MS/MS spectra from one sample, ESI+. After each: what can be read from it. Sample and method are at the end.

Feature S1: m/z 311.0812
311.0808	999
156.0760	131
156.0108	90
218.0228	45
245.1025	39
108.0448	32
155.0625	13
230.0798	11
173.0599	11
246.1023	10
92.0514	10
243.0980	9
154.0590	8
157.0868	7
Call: [M+H]+ of Sulfadimethoxine (C12H14N4O4S); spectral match. COc1cc(NS(=O)(=O)c2ccc(N)cc2)nc(OC)n1. Eluted at 3.3 min.
Peaks: 311.0808 precursor | 245.1025 C12H13N4O2+ (loss of H2O2S) | 218.0228 C6H8N3O4S+ (*S(=O)(=O)Nc1cc(OC)nc(OC)n1) | 156.0760 C6H10N3O2+ (*Nc1cc(OC)nc(OC)n1) | 156.0108 C6H6NO2S+ (*S(=O)(=O)c1ccc(N)cc1) | 108.0448 C6H6NO+

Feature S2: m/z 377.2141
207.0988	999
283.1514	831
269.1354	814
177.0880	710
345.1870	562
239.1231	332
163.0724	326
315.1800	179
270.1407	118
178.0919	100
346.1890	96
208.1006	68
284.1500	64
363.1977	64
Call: Level 3: C14H28N6O6 | [M+H]+ | COCN(CO)c1nc(N(COC)COC)nc(N(COC)COC)n1 or isomer. Eluted at 3.4 min.
Peaks: 283.1514 C11H19N6O3+ (loss of C3H10O3) | 269.1354 C12H19N3O4+• | 239.1231 C8H19N2O6+ (loss of C6H10N4) | 163.0724 C6H7N6+

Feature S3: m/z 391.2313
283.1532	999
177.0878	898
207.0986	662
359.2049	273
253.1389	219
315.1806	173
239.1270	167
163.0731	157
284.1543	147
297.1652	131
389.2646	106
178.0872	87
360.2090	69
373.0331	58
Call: Level 3: C15H30N6O6 | [M+H]+ | Hexa(methoxymethyl)melamine or isomer | COCN(COC)c1nc(N(COC)COC)nc(N(COC)COC)n1. Eluted at 3.7 min.
Peaks: 359.2049 C14H27N6O5+ (loss of CH4O) | 315.1806 C14H25N3O5+• | 283.1532 C13H21N3O4+• | 253.1389 C9H21N2O6+ (loss of C6H10N4)

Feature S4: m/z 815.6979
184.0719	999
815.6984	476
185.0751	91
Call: sphingomyelin; SM 42:1;O2; C47H95N2O6P; [M+H]+. Eluted at 7.9 min.
Peaks: 815.6984 precursor | 184.0719 C5H15NO4P+

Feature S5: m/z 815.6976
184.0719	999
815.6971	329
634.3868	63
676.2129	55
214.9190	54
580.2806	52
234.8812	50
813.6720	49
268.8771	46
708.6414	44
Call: sphingomyelin; SM 42:1;O2; C47H95N2O6P; [M+H]+. Eluted at 10.0 min.
Peaks: 815.6971 precursor | 708.6414 C44H87NO3P+ (loss of C3H9NO3) | 184.0719 C5H15NO4P+

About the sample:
Sample origin: Homo sapiens
Mass spectrometer: maXis
Preparation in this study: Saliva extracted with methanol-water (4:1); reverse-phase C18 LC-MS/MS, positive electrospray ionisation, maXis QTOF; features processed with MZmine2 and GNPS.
Extract: methanol-water (4:1)
Material: saliva
Clinical group: healthy, caries free
Method: C18 reverse phase, ESI positive, maXis
Dentition stage: Mixed
Study: Children Saliva
Keywords: Saliva Childhood Caries Health
